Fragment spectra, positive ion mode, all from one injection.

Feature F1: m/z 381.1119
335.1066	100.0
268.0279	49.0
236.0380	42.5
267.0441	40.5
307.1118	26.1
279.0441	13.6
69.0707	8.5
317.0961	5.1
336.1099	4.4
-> Likely formula C17H20N2O6S ([M+H]+, ion C17H21N2O6S+). Likely class: Carboxylic acids and derivatives. tR 801 s.
Annotated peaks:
- m/z 335.1066 C16H19N2O4S+ (loss of CH2O2)
- m/z 317.0961 C16H17N2O3S+ (loss of CH2O2 + H2O)
- m/z 307.1118 C15H19N2O3S+ (loss of C2H2O3)
- m/z 279.0441 C12H11N2O4S+
- m/z 268.0279 C11H10NO5S+
- m/z 267.0441 C11H11N2O4S+
- m/z 236.0380 C11H10NO3S+
- m/z 69.0707 C5H9+

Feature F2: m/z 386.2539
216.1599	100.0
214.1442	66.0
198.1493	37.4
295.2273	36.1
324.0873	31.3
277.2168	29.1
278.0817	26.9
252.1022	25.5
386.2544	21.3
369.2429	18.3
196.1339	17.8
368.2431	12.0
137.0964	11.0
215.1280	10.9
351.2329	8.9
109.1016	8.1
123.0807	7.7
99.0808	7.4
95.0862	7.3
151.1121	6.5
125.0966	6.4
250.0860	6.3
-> Likely formula C20H35NO6 ([M+H]+, ion C20H36NO6+). tR 827 s.
Annotated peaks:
- m/z 386.2544 C20H36NO6+ precursor
- m/z 368.2431 C20H34NO5+ (loss of H2O)
- m/z 295.2273 C18H31O3+ (loss of C2H5NO3)
- m/z 277.2168 C18H29O2+
- m/z 216.1599 C11H22NO3+
- m/z 215.1280 C11H19O4+
- m/z 214.1442 C11H20NO3+
- m/z 198.1493 C11H20NO2+
- m/z 196.1339 C11H18NO2+
- m/z 151.1121 C10H15O+
- m/z 137.0964 C9H13O+
- m/z 125.0966 C8H13O+
- m/z 123.0807 C8H11O+
- m/z 109.1016 C8H13+
- m/z 99.0808 C6H11O+
- m/z 95.0862 C7H11+

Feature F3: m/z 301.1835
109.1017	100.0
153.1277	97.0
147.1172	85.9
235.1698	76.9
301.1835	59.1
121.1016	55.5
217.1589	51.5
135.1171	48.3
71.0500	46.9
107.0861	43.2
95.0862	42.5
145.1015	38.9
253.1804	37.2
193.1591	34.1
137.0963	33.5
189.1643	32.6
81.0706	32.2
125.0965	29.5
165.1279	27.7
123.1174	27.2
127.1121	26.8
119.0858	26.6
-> Composition C16H29O3S+; not identified further. tR 814 s.
Annotated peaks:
- m/z 301.1835 C16H29O3S+ precursor
- m/z 253.1804 C15H25O3+ (loss of CH4S)
- m/z 235.1698 C15H23O2+ (loss of CH6OS)
- m/z 217.1589 C15H21O+ (loss of CH8O2S)
- m/z 193.1591 C13H21O+
- m/z 189.1643 C14H21+
- m/z 165.1279 C11H17O+
- m/z 153.1277 C10H17O+
- m/z 147.1172 C11H15+
- m/z 145.1015 C11H13+
- m/z 137.0963 C9H13O+
- m/z 135.1171 C10H15+
- m/z 127.1121 C8H15O+
- m/z 125.0965 C8H13O+
- m/z 123.1174 C9H15+
- m/z 121.1016 C9H13+
- m/z 119.0858 C9H11+
- m/z 109.1017 C8H13+
- m/z 107.0861 C8H11+
- m/z 95.0862 C7H11+
- m/z 81.0706 C6H9+
- m/z 71.0500 C4H7O+

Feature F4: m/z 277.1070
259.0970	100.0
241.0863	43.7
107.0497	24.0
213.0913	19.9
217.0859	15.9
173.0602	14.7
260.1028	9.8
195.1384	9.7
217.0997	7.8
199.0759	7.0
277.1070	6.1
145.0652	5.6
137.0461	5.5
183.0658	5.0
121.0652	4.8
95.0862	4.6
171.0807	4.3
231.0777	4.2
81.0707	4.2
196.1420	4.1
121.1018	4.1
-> Likely formula C15H16O5 ([M+H]+, ion C15H17O5+). tR 744 s.
Annotated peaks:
- m/z 277.1070 C15H17O5+ precursor
- m/z 259.0970 C15H15O4+ (loss of H2O)
- m/z 241.0863 C15H13O3+ (loss of 2 H2O)
- m/z 217.0859 C13H13O3+ (loss of C2H4O2)
- m/z 213.0913 C14H13O2+ (loss of CH2O2 + H2O)
- m/z 199.0759 C13H11O2+ (loss of C2H6O3)
- m/z 183.0658 C9H11O4+ (loss of C6H6O)
- m/z 173.0602 C11H9O2+
- m/z 171.0807 C12H11O+
- m/z 145.0652 C10H9O+
- m/z 121.1018 C9H13+
- m/z 121.0652 C8H9O+
- m/z 107.0497 C7H7O+
- m/z 95.0862 C7H11+
- m/z 81.0707 C6H9+

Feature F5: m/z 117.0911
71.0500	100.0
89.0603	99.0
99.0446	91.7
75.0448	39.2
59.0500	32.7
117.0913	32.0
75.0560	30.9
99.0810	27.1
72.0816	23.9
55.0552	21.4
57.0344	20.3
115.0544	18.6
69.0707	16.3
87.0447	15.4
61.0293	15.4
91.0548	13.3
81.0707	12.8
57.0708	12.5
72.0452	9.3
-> Composition C6H13O2+; not identified further. tR 727 s.
Annotated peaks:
- m/z 117.0913 C6H13O2+ precursor
- m/z 99.0810 C6H11O+ (loss of H2O)
- m/z 89.0603 C4H9O2+ (loss of C2H4)
- m/z 87.0447 C4H7O2+ (loss of C2H6)
- m/z 81.0707 C6H9+ (loss of 2 H2O)
- m/z 75.0448 C3H7O2+ (loss of C3H6)
- m/z 71.0500 C4H7O+ (loss of C2H6O)
- m/z 69.0707 C5H9+ (loss of CH4O2)
- m/z 61.0293 C2H5O2+ (loss of C4H8)
- m/z 59.0500 C3H7O+ (loss of C3H6O)
- m/z 57.0708 C4H9+ (loss of C2H4O2)
- m/z 57.0344 C3H5O+ (loss of C3H8O)
- m/z 55.0552 C4H7+ (loss of C2H6O2)

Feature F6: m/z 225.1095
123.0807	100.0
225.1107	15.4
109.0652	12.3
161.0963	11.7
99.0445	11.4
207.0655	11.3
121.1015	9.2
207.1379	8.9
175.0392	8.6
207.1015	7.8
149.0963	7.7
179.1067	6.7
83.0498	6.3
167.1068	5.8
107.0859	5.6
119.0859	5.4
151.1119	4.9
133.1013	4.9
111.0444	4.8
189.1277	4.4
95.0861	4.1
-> Likely formula C10H18O4 ([M+Na]+, ion C10H18NaO4+). This ion alone may not settle the call. tR 737 s.
Annotated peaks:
- m/z 225.1107 C10H18NaO4+ precursor
- m/z 167.1068 C10H15O2+ (loss of H3NaO2)
- m/z 151.1119 C10H15O+ (loss of H3NaO3)
- m/z 149.0963 C10H13O+ (loss of H5NaO3)
- m/z 133.1013 C10H13+ (loss of H5NaO4)
- m/z 123.0807 C8H11O+
- m/z 121.1015 C9H13+
- m/z 119.0859 C9H11+
- m/z 111.0444 C6H7O2+
- m/z 109.0652 C7H9O+
- m/z 107.0859 C8H11+
- m/z 99.0445 C5H7O2+
- m/z 95.0861 C7H11+
- m/z 83.0498 C5H7O+

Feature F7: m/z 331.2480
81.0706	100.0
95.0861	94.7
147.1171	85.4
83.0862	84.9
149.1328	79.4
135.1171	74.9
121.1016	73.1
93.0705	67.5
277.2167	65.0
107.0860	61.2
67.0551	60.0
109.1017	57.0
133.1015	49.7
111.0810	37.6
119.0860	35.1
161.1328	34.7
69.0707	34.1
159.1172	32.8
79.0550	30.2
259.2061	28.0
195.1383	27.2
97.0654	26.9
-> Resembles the [M+H]+ spectrum of FA 18:2;O (m/z 297.2424); the precursor differs by +H2O2. Likely C18H34O5, observed as [M+H]+. The formula is firmer than the structure. tR 809 s.
Annotated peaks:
- m/z 277.2167 C18H29O2+ (loss of 3 H2O)
- m/z 161.1328 C12H17+
- m/z 159.1172 C12H15+
- m/z 149.1328 C11H17+
- m/z 147.1171 C11H15+
- m/z 135.1171 C10H15+
- m/z 133.1015 C10H13+
- m/z 121.1016 C9H13+
- m/z 119.0860 C9H11+
- m/z 111.0810 C7H11O+
- m/z 109.1017 C8H13+
- m/z 107.0860 C8H11+
- m/z 97.0654 C6H9O+
- m/z 95.0861 C7H11+
- m/z 93.0705 C7H9+
- m/z 83.0862 C6H11+
- m/z 81.0706 C6H9+
- m/z 79.0550 C6H7+
- m/z 69.0707 C5H9+
- m/z 67.0551 C5H7+

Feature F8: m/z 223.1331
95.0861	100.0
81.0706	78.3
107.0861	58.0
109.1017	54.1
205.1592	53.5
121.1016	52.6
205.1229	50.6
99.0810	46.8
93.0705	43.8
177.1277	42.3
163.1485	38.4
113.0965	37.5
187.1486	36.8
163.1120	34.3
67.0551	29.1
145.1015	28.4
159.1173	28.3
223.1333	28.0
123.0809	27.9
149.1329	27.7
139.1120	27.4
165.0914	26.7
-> Level 3: related to the [M+H]+ ion of 3a-hydroxy-3,5a,9-trimethyl-2H,3H,3aH,4H,5H,5aH,6H,7H,8H,9bH-naphtho[1,2-b]furan-2-one, CC1=C2C3OC(=O)C(C)C3(O)CCC2(C)CCC1, with -C2H4 (-28.0313 Da). So [M+H]+ of C13H18O3. Treat the relationship as a lead only. tR 818 s.
Annotated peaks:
- m/z 223.1333 C13H19O3+ precursor
- m/z 205.1229 C13H17O2+ (loss of H2O)
- m/z 177.1277 C12H17O+ (loss of CH2O2)
- m/z 163.1120 C11H15O+ (loss of C2H4O2)
- m/z 159.1173 C12H15+ (loss of CH2O2 + H2O)
- m/z 149.1329 C11H17+ (loss of C2H2O3)
- m/z 145.1015 C11H13+ (loss of C2H6O3)
- m/z 123.0809 C8H11O+
- m/z 121.1016 C9H13+
- m/z 109.1017 C8H13+
- m/z 107.0861 C8H11+
- m/z 95.0861 C7H11+
- m/z 93.0705 C7H9+
- m/z 81.0706 C6H9+
- m/z 67.0551 C5H7+

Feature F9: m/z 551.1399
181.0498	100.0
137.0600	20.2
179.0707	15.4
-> Composition C25H27O14+; not identified further. tR 708 s.
Annotated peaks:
- m/z 181.0498 C9H9O4+
- m/z 179.0707 C10H11O3+
- m/z 137.0600 C8H9O2+

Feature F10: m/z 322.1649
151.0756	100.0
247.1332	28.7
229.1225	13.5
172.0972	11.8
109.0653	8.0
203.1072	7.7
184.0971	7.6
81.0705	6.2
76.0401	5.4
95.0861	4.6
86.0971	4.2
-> Likely formula C17H23NO5 ([M+H]+, ion C17H24NO5+). Likely class: Carboxylic acids and derivatives. tR 748 s.
Annotated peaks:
- m/z 247.1332 C15H19O3+ (loss of C2H5NO2)
- m/z 229.1225 C15H17O2+ (loss of C2H7NO3)
- m/z 203.1072 C13H15O2+
- m/z 184.0971 C9H14NO3+
- m/z 172.0972 C8H14NO3+
- m/z 151.0756 C9H11O2+
- m/z 109.0653 C7H9O+
- m/z 95.0861 C7H11+
- m/z 86.0971 C5H12N+
- m/z 81.0705 C6H9+
- m/z 76.0401 C2H6NO2+
Possible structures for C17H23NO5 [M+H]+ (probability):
- 0.22 Cc1c(O)cc2c(c1C)OC(C)(CCC(=O)NCC(=O)O)CC2 (in silico)
- 0.78 none of these

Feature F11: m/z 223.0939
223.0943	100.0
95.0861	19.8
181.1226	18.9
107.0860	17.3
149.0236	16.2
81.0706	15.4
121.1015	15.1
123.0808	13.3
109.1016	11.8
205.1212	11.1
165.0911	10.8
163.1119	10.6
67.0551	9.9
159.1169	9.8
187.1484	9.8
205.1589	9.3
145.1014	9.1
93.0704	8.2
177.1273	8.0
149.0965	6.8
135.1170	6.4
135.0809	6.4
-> Composition C10H16NaO4+; not identified further. This ion alone may not settle the call. tR 724 s.
Annotated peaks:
- m/z 223.0943 C10H16NaO4+ precursor
- m/z 165.0911 C10H13O2+ (loss of H3NaO2)
- m/z 149.0965 C10H13O+ (loss of H3NaO3)
- m/z 135.0809 C9H11O+ (loss of CH5NaO3)
- m/z 123.0808 C8H11O+
- m/z 121.1015 C9H13+
- m/z 109.1016 C8H13+
- m/z 107.0860 C8H11+
- m/z 95.0861 C7H11+
- m/z 93.0704 C7H9+
- m/z 81.0706 C6H9+
- m/z 67.0551 C5H7+

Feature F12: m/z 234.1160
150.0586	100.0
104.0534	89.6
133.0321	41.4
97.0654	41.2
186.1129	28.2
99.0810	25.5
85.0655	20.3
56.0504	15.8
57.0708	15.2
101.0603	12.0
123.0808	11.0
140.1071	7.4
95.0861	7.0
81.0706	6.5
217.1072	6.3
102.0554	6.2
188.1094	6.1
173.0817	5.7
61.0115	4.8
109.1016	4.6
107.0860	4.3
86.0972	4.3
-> Likely formula C10H19NO3S ([M+H]+, ion C10H20NO3S+). Likely class: Carboxylic acids and derivatives. tR 737 s.
Annotated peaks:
- m/z 186.1129 C9H16NO3+ (loss of CH4S)
- m/z 150.0586 C5H12NO2S+ (loss of C5H8O)
- m/z 140.1071 C8H14NO+ (loss of C2H6O2S)
- m/z 133.0321 C5H9O2S+
- m/z 123.0808 C8H11O+
- m/z 109.1016 C8H13+
- m/z 107.0860 C8H11+
- m/z 104.0534 C4H10NS+
- m/z 102.0554 C4H8NO2+
- m/z 101.0603 C5H9O2+
- m/z 99.0810 C6H11O+
- m/z 97.0654 C6H9O+
- m/z 95.0861 C7H11+
- m/z 86.0972 C5H12N+
- m/z 85.0655 C5H9O+
- m/z 81.0706 C6H9+
- m/z 61.0115 C2H5S+
- m/z 57.0708 C4H9+
- m/z 56.0504 C3H6N+

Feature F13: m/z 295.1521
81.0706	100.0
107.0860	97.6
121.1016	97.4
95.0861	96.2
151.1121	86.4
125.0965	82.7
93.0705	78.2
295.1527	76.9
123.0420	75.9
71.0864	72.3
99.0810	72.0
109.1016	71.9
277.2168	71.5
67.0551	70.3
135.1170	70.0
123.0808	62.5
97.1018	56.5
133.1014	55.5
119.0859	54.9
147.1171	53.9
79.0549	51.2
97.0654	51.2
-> Composition C14H24NaO5+; not identified further. This ion alone may not settle the call. tR 748 s.
Annotated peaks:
- m/z 295.1527 C14H24NaO5+ precursor
- m/z 151.1121 C10H15O+
- m/z 147.1171 C11H15+
- m/z 135.1170 C10H15+
- m/z 133.1014 C10H13+
- m/z 125.0965 C8H13O+
- m/z 123.0808 C8H11O+
- m/z 123.0420 C5H8NaO2+
- m/z 121.1016 C9H13+
- m/z 119.0859 C9H11+
- m/z 109.1016 C8H13+
- m/z 107.0860 C8H11+
- m/z 99.0810 C6H11O+
- m/z 97.1018 C7H13+
- m/z 97.0654 C6H9O+
- m/z 95.0861 C7H11+
- m/z 93.0705 C7H9+
- m/z 81.0706 C6H9+
- m/z 79.0549 C6H7+
- m/z 71.0864 C5H11+
- m/z 67.0551 C5H7+

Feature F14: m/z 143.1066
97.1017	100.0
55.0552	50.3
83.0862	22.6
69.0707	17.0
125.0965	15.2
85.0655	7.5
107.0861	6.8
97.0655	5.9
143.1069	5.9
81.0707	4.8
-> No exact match. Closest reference: FA 9:2 ([M+H]+ 155.1067), shifted by -12.0000 (-C). So [M+H]+ of C8H14O2. The scaffold is a hypothesis. tR 698 s.
Annotated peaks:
- m/z 143.1069 C8H15O2+ precursor
- m/z 125.0965 C8H13O+ (loss of H2O)
- m/z 107.0861 C8H11+ (loss of 2 H2O)
- m/z 97.1017 C7H13+ (loss of CH2O2)
- m/z 97.0655 C6H9O+ (loss of C2H6O)
- m/z 85.0655 C5H9O+ (loss of C3H6O)
- m/z 83.0862 C6H11+ (loss of C2H4O2)
- m/z 81.0707 C6H9+ (loss of C2H6O2)
- m/z 69.0707 C5H9+ (loss of C3H6O2)
- m/z 55.0552 C4H7+ (loss of C4H8O2)

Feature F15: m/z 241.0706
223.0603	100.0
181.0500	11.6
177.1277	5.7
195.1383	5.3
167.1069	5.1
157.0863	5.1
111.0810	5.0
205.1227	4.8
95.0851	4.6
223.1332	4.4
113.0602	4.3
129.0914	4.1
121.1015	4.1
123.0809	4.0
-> Likely formula C11H12O6 ([M+H]+, ion C11H13O6+). tR 692 s.
Annotated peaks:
- m/z 223.0603 C11H11O5+ (loss of H2O)
- m/z 181.0500 C9H9O4+ (loss of C2H4O2)
- m/z 157.0863 C8H13O3+ (loss of C3O3)
- m/z 123.0809 C8H11O+
- m/z 113.0602 C6H9O2+
- m/z 111.0810 C7H11O+
- m/z 95.0851 C7H11+

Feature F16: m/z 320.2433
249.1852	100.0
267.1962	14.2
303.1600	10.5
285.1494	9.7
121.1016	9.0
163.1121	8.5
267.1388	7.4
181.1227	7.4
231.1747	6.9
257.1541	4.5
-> Likely formula C16H30O5 ([M+NH4]+, ion C16H34NO5+). Likely class: Fatty Acyls. tR 814 s.
Annotated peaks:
- m/z 267.1962 C16H27O3+ (loss of 2 H2O + NH3)
- m/z 249.1852 C16H25O2+ (loss of H9NO3)
- m/z 231.1747 C16H23O+ (loss of H11NO4)
- m/z 163.1121 C11H15O+
- m/z 121.1016 C9H13+

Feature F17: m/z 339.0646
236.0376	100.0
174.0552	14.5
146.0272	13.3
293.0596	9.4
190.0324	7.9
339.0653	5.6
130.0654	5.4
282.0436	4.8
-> Ion formula probably C14H15N2O6S+. tR 708 s.
Annotated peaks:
- m/z 339.0653 C14H15N2O6S+ precursor
- m/z 293.0596 C13H13N2O4S+ (loss of CH2O2)
- m/z 282.0436 C12H12NO5S+ (loss of C2H3NO)
- m/z 236.0376 C11H10NO3S+
- m/z 190.0324 C10H8NOS+
- m/z 174.0552 C10H8NO2+
- m/z 146.0272 C5H8NO2S+
- m/z 130.0654 C9H8N+

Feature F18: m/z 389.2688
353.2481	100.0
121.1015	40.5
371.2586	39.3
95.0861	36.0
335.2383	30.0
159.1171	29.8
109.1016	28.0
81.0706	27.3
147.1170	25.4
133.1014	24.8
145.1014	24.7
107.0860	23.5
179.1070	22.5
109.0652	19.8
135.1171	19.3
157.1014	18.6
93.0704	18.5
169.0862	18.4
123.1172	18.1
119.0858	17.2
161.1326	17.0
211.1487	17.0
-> Level 3: related to the [M+H]+ ion of 9-acetyl-17-hydroxy-10,14-dimethyl-20-oxahexacyclo[11.9.0.0<2,10>.0<4,9>.0<14, 19>.0<19,21>]docosane, CC(=O)C12CCCCC1CC1C3CC4OC45CC(O)CCC5(C)C3CCC12C, with +O -CH2 (+1.9793 Da). So [M+H]+ of C24H36O4. Treat the relationship as a lead only. tR 737 s.
Annotated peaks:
- m/z 371.2586 C24H35O3+ (loss of H2O)
- m/z 353.2481 C24H33O2+ (loss of 2 H2O)
- m/z 335.2383 C24H31O+ (loss of 3 H2O)
- m/z 211.1487 C16H19+
- m/z 179.1070 C11H15O2+
- m/z 161.1326 C12H17+
- m/z 159.1171 C12H15+
- m/z 157.1014 C12H13+
- m/z 147.1170 C11H15+
- m/z 145.1014 C11H13+
- m/z 135.1171 C10H15+
- m/z 133.1014 C10H13+
- m/z 121.1015 C9H13+
- m/z 119.0858 C9H11+
- m/z 109.1016 C8H13+
- m/z 109.0652 C7H9O+
- m/z 107.0860 C8H11+
- m/z 95.0861 C7H11+
- m/z 93.0704 C7H9+
- m/z 81.0706 C6H9+

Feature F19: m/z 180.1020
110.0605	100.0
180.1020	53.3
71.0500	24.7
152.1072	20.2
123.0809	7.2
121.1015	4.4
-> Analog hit: Acetaminophen | CC(=O)Nc1ccc(O)cc1 | [M+H]+ | delta +28.0313 | +C2H4. Ion C10H14NO2+, neutral C10H13NO2. The scaffold is a hypothesis. tR 765 s.
Annotated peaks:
- m/z 180.1020 C10H14NO2+ precursor
- m/z 110.0605 C6H8NO+ (loss of C4H6O)
- m/z 71.0500 C4H7O+

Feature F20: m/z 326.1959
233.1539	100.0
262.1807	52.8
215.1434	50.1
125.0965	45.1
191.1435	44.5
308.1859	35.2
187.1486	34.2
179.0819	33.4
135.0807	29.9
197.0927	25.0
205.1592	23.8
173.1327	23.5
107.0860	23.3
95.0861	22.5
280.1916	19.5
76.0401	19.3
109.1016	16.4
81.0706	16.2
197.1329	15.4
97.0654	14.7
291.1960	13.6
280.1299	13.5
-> Composition C17H28NO5+; not identified further. tR 698 s.
Annotated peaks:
- m/z 308.1859 C17H26NO4+ (loss of H2O)
- m/z 280.1916 C16H26NO3+ (loss of CH2O2)
- m/z 262.1807 C16H24NO2+ (loss of CH2O2 + H2O)
- m/z 233.1539 C15H21O2+ (loss of C2H7NO3)
- m/z 215.1434 C15H19O+
- m/z 205.1592 C14H21O+
- m/z 197.1329 C15H17+
- m/z 191.1435 C13H19O+
- m/z 187.1486 C14H19+
- m/z 173.1327 C13H17+
- m/z 135.0807 C9H11O+
- m/z 125.0965 C8H13O+
- m/z 109.1016 C8H13+
- m/z 107.0860 C8H11+
- m/z 97.0654 C6H9O+
- m/z 95.0861 C7H11+
- m/z 81.0706 C6H9+
- m/z 76.0401 C2H6NO2+

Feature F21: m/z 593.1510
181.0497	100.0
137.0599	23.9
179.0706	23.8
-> Ion formula probably C27H29O15+. tR 782 s.
Annotated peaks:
- m/z 181.0497 C9H9O4+
- m/z 179.0706 C10H11O3+
- m/z 137.0599 C8H9O2+

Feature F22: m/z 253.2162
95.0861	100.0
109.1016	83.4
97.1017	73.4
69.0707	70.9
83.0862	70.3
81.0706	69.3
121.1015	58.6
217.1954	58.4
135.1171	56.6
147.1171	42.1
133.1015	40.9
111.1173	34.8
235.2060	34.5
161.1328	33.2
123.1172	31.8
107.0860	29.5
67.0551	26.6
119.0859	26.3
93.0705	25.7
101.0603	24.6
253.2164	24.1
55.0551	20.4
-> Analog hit: FA 18:2 | [M+H]+ | delta -28.0313 | -C2H4. That gives C16H28O2 ([M+H]+). Suggests C2H4 fewer (chain two carbons shorter). Treat the relationship as a lead only. tR 828 s.
Annotated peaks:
- m/z 253.2164 C16H29O2+ precursor
- m/z 235.2060 C16H27O+ (loss of H2O)
- m/z 217.1954 C16H25+ (loss of 2 H2O)
- m/z 135.1171 C10H15+
- m/z 133.1015 C10H13+
- m/z 123.1172 C9H15+
- m/z 121.1015 C9H13+
- m/z 119.0859 C9H11+
- m/z 111.1173 C8H15+
- m/z 109.1016 C8H13+
- m/z 107.0860 C8H11+
- m/z 97.1017 C7H13+
- m/z 95.0861 C7H11+
- m/z 93.0705 C7H9+
- m/z 83.0862 C6H11+
- m/z 81.0706 C6H9+
- m/z 69.0707 C5H9+
- m/z 67.0551 C5H7+
- m/z 55.0551 C4H7+

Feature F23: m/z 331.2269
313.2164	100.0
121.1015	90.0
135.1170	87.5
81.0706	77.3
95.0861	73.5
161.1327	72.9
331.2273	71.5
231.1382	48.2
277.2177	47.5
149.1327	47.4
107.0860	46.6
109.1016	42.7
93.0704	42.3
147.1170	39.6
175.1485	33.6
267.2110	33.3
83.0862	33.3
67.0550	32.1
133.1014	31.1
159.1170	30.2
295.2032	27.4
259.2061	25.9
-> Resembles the [M+H-H2O]+ spectrum of FA 20:4;O (m/z 303.2319); the precursor differs by +CO. Ion formula C21H31O3+. The scaffold is a hypothesis. tR 781 s.
Annotated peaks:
- m/z 331.2273 C21H31O3+ precursor
- m/z 313.2164 C21H29O2+ (loss of H2O)
- m/z 267.2110 C20H27+ (loss of CH2O2 + H2O)
- m/z 175.1485 C13H19+
- m/z 161.1327 C12H17+
- m/z 159.1170 C12H15+
- m/z 149.1327 C11H17+
- m/z 147.1170 C11H15+
- m/z 135.1170 C10H15+
- m/z 133.1014 C10H13+
- m/z 121.1015 C9H13+
- m/z 109.1016 C8H13+
- m/z 107.0860 C8H11+
- m/z 95.0861 C7H11+
- m/z 93.0704 C7H9+
- m/z 83.0862 C6H11+
- m/z 81.0706 C6H9+
- m/z 67.0550 C5H7+

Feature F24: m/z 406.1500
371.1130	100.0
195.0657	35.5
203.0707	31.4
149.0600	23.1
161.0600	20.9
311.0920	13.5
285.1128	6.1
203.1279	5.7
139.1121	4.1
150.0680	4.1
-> Likely formula C20H20O8 ([M+NH4]+, ion C20H24NO8+). tR 745 s.
Annotated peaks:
- m/z 371.1130 C20H19O7+ (loss of H2O + NH3)
- m/z 311.0920 C18H15O5+ (loss of C2H9NO3)
- m/z 285.1128 C17H17O4+
- m/z 203.1279 C10H19O4+
- m/z 203.0707 C12H11O3+
- m/z 195.0657 C10H11O4+
- m/z 161.0600 C10H9O2+
- m/z 149.0600 C9H9O2+
- m/z 139.1121 C9H15O+

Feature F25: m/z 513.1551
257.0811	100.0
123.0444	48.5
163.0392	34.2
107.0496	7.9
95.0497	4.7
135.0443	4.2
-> Composition C30H25O8+; not identified further. Likely class: Isoflavonoids. tR 753 s.
Annotated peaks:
- m/z 257.0811 C15H13O4+
- m/z 163.0392 C9H7O3+
- m/z 135.0443 C8H7O2+
- m/z 123.0444 C7H7O2+
- m/z 107.0496 C7H7O+
- m/z 95.0497 C6H7O+

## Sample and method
Source given for the study: C57BL/6
MS platform: Q-Exactive
Study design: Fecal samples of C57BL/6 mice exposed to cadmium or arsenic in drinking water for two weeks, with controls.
Method: nanoLC Q-Exactive positive DDA
Dataset: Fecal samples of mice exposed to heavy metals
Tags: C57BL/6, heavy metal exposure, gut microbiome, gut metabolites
